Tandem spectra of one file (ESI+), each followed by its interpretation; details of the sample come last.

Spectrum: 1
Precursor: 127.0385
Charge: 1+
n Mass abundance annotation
1 127.0381 100 C6H7O3+ precursor
2 109.0275 8 C6H5O2+ (loss of H2O)
3 95.0483 10
4 81.0692 9
5 81.0328 12 C5H5O+ (loss of CH2O2)
6 71.0485 13 C4H7O+ (loss of C2O2)
7 67.0537 8
8 57.0331 7 C3H5O+ (loss of C3H2O2)
9 55.0174 45 C3H3O+ (loss of C3H4O2)
10 53.0382 29 C4H5+ (loss of C2H2O3)
//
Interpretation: Ion formula C6H7O3+; adduct and structure open. (p = 0.99). Retention 764 s.

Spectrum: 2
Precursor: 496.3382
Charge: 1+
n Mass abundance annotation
1 496.3400 8 C24H51NO7P+ precursor
2 478.3290 3
3 184.0727 100 C5H15NO4P+
4 124.9991 6 C2H6O4P+
5 104.1063 66 C5H14NO+
6 86.0958 17 C5H12N+
7 60.0804 5 C3H10N+
//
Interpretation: LPC 16:0, C24H50NO7P, [M+H]+; lysophosphatidylcholine by its class-specific fragments. Branching and the place of the chain on the backbone are not determined. Retention 765 s.

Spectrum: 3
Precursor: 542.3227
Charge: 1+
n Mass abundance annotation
1 525.3171 4
2 185.0759 22
3 184.0726 100 C5H15NO4P+
4 124.9991 7 C2H6O4P+
5 105.1097 14
6 104.1063 69 C5H14NO+
7 87.0991 4
8 86.0957 18 C5H12N+
9 60.0803 6 C3H10N+
//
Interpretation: Fragments are those of a lysophosphatidylcholine. Mass fits LPC 20:5, C28H48NO7P, as [M+H]+. Double-bond position and branching are not determined. Retention 759 s.

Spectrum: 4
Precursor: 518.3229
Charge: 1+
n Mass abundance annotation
1 518.3221 9 C26H49NO7P+ precursor
2 500.3116 3
3 184.0726 100 C5H15NO4P+
4 124.9992 6 C2H6O4P+
5 104.1064 71 C5H14NO+
6 86.0959 17 C5H12N+
7 60.0805 5 C3H10N+
//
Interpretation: LPC 18:3, C26H48NO7P, [M+H]+; lysophosphatidylcholine by its class-specific fragments. The chain is known only by its carbons and double bonds. Retention 757 s.

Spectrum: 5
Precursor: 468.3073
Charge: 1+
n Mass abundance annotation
1 185.0757 28
2 184.0724 100 C5H15NO4P+
3 124.9996 11 C2H6O4P+
4 105.1096 15
5 104.1063 45 C5H14NO+
6 95.0854 7 C7H11+
7 86.0958 17 C5H12N+
8 71.0851 7 C5H11+
9 69.0694 7 C5H9+
10 67.0537 8 C5H7+
//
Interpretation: LPC 14:0, C22H46NO7P, [M+H]+; lysophosphatidylcholine by its class-specific fragments. The spectrum gives chain length, not branching or attachment site. Retention 774 s.

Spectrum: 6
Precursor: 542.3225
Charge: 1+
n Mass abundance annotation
1 525.3164 4
2 185.0763 22
3 184.0729 100 C5H15NO4P+
4 124.9994 8 C2H6O4P+
5 105.1100 15
6 104.1065 73 C5H14NO+
7 87.0994 4
8 86.0960 19 C5H12N+
9 60.0806 7 C3H10N+
//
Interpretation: LPC 20:5, C28H48NO7P, [M+H]+; lysophosphatidylcholine by its class-specific fragments. Retention 775 s.

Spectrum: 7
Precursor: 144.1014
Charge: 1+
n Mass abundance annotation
1 116.1061 23 C6H14NO+ (loss of CO)
2 116.0612 28
3 115.0535 41
4 98.0957 79 C6H12N+ (loss of CH2O2)
5 98.0593 85 C5H8NO+ (loss of C2H6O)
6 88.0386 100 C3H6NO2+ (loss of C4H8)
7 86.0958 27 C5H12N+ (loss of C2H2O2)
8 70.0646 65 C4H8N+ (loss of C3H6O2)
9 69.0693 93 C5H9+ (loss of C2H5NO2)
10 56.0491 85 C3H6N+ (loss of C4H8O2)
//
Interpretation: Ion formula C7H14NO2+; adduct and structure open. (p = 0.99). Retention 771 s.

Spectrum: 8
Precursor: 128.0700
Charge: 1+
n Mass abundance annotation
1 115.0534 5
2 103.0535 4
3 102.0906 7
4 84.0801 100 C5H10N+ (loss of CO2)
5 84.0437 18 C4H6NO+ (loss of C2H4O)
6 82.0645 5 C5H8N+ (loss of CH2O2)
7 72.0802 13 C4H10N+ (loss of C2O2)
8 67.0537 5 C5H7+ (loss of CH3NO2)
9 56.0491 24 C3H6N+ (loss of C3H4O2)
10 55.0538 38 C4H7+ (loss of C2H3NO2)
//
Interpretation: Ion formula C6H10NO2+; adduct and structure open. (p = 0.99). Retention 763 s.

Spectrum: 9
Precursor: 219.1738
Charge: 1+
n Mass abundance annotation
1 219.1734 100 C15H23O+ precursor
2 203.1421 52 C14H19O+ (loss of CH4)
3 140.9996 6
4 133.1004 10 C10H13+ (loss of C5H10O)
5 121.1004 11 C9H13+ (loss of C6H10O)
6 119.0848 9 C9H11+
7 105.0439 9
8 95.0484 23 C6H7O+
9 93.0692 7 C7H9+
10 81.0692 7 C6H9+
//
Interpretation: Ion formula C15H23O+; adduct and structure open. (p = 1.00). Retention 769 s.

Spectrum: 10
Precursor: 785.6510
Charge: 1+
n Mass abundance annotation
1 186.0770 8
2 185.0759 23
3 184.0726 100 C5H15NO4P+
4 124.9990 9 C2H6O4P+
5 86.0957 16 C5H12N+
6 60.0803 4
//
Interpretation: SM 40:2;O2, C45H89N2O6P, [M+H]+; sphingomyelin by its class-specific fragments. Retention 757 s.

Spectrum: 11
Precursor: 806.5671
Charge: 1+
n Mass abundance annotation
1 625.5726 3
2 186.0771 8
3 185.0760 23
4 184.0726 100 C5H15NO4P+
5 124.9991 9 C2H6O4P+
6 87.0991 3
7 86.0957 19 C5H12N+
8 60.0803 4
//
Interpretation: [M+H]+ of PC 38:6, C46H80NO8P. (p = 0.96). Retention 760 s.

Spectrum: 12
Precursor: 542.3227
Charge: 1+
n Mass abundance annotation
1 542.3224 7 C28H49NO7P+ precursor
2 184.0727 100 C5H15NO4P+
3 124.9993 6 C2H6O4P+
4 104.1065 62 C5H14NO+
5 86.0960 17 C5H12N+
6 60.0805 5 C3H10N+
//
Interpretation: Fragments are those of a lysophosphatidylcholine. Mass fits LPC 20:5, C28H48NO7P, as [M+H]+. Retention 758 s.

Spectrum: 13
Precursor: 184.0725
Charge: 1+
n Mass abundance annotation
1 184.0726 53 C5H15NO4P+ precursor
2 124.9990 83 C2H6O4P+ (loss of C3H9N)
3 104.1063 5 C5H14NO+ (loss of HPO3)
4 98.9835 23 H4O4P+ (loss of C5H11N)
5 86.0957 100 C5H12N+ (loss of H3PO4)
6 71.0724 14
7 60.0803 20 C3H10N+
//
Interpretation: Ion formula C5H15NO4P+; adduct and structure open. (p = 1.00). Retention 762 s.

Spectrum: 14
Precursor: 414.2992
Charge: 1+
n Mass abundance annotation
1 414.2996 66 C26H40NO3+ precursor
2 339.2676 63
3 321.2573 45
4 215.1792 50
5 201.1635 56
6 175.1478 37 C13H19+
7 161.1322 39 C12H17+
8 158.0809 44 C7H12NO3+
9 147.1165 37 C11H15+
10 76.0390 100 C2H6NO2+
//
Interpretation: Ion formula C26H40NO3+; adduct and structure open. Class: Steroids and steroid derivatives. (p = 1.00). Retention 764 s.

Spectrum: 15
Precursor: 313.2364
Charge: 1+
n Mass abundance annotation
1 121.1004 57 C9H13+
2 95.0849 92 C7H11+
3 93.0692 55 C7H9+
4 85.1005 62 C6H13+
5 81.0693 85 C6H9+
6 71.0850 83 C5H11+
7 69.0694 100 C5H9+
8 67.0537 77 C5H7+
9 57.0695 95 C4H9+
10 55.0539 58 C4H7+
//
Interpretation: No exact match. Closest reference: FA 18:3;O ([M+H]+ 295.2268), shifted by +18.0106 (+H2O). 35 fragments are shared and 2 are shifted. That gives C18H33O4+. Most simply water added: a hydrated form, or a less dehydrated ion of the same compound, position undetermined. The scaffold is a hypothesis. Retention 767 s.

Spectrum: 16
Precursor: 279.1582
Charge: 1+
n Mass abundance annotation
1 150.0262 98
2 149.0228 100 C8H5O3+
3 121.0278 4
4 71.0850 7 C5H11+
5 58.0728 4
6 57.0695 11 C4H9+
//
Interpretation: Ion C16H23O4+, likely [M+H]+ of C16H22O4; structure open. Class: Benzene and substituted derivatives. (p = 0.95). Retention 767 s.
Possible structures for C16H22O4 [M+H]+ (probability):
  0.30 Diisobutyl phthalate, CC(C)COC(=O)c1ccccc1C(=O)OCC(C)C
  0.11 Dibutyl phthalate, CCCCOC(=O)c1ccccc1C(=O)OCCCC
  0.07 Octyl hydrogen phthalate, CCCCCCCCOC(=O)c1ccccc1C(=O)O
  0.52 something else

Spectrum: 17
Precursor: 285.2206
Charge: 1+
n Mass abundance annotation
1 285.2205 100 C20H29O+ precursor
2 267.2101 25
3 201.1266 22 C14H17O+ (loss of C6H12)
4 183.1161 25 C14H15+
5 173.0954 20 C12H13O+
6 169.1004 22 C13H13+
7 157.1005 22 C12H13+
8 145.1005 41 C11H13+
9 131.0848 29 C10H11+
10 129.0691 95 C10H9+
//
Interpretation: Ion formula C20H29O+; adduct and structure open. (p = 1.00). Retention 773 s.

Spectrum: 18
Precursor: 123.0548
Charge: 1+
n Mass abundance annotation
1 123.0545 100 C6H7N2O+ precursor
2 106.9428 10
3 96.0437 26 C5H6NO+ (loss of HCN)
4 81.0692 18
5 80.0488 98 C5H6N+ (loss of HNCO)
6 79.0536 8
7 67.0537 17 C5H7+ (loss of CN2O)
8 60.9376 17
9 59.9298 13
10 53.0382 12 C4H5+ (loss of C2H2N2O)
//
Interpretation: C6H6N2O, seen as [M+H]+; assigned to Nicotinamide, NC(=O)c1cccnc1. Class: Pyridines and derivatives. (p = 0.95). Retention 760 s.
Possible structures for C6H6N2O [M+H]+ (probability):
  0.95 Nicotinamide, NC(=O)c1cccnc1
  0.05 something else

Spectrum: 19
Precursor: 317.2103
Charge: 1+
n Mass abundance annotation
1 301.2150 84
2 189.1629 83 C14H21+
3 133.1004 61 C10H13+
4 131.0848 59 C10H11+
5 119.0848 85 C9H11+
6 105.0692 91 C8H9+
7 93.0692 100 C7H9+
8 91.0536 77 C7H7+
9 81.0693 77 C6H9+
10 79.0536 57 C6H7+
//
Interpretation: Ion formula C20H29O3+; adduct and structure open. (p = 0.99). Retention 757 s.

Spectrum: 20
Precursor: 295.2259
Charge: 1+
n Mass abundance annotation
1 295.2262 59 C18H31O3+ precursor
2 277.2155 75
3 95.0849 57 C7H11+
4 93.0692 71 C7H9+
5 81.0693 79 C6H9+
6 79.0536 51 C6H7+
7 71.0850 75 C5H11+
8 69.0694 53 C5H9+
9 67.0537 100 C5H7+
10 55.0539 76 C4H7+
//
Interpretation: Ion formula C18H31O3+; adduct and structure open. (p = 1.00). Retention 766 s.

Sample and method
Source: Homo sapiens
Mass spectrometer: Orbitrap Fusion Lumos
Preparation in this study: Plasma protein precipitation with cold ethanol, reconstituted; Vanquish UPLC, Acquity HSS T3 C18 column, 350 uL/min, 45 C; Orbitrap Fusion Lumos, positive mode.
Sample metadata: method: C18 HSS T3, positive mode; group: suite 3 material C; material: plasma (NIST RM 8231 suite); extract: cold ethanol protein precipitation
Project: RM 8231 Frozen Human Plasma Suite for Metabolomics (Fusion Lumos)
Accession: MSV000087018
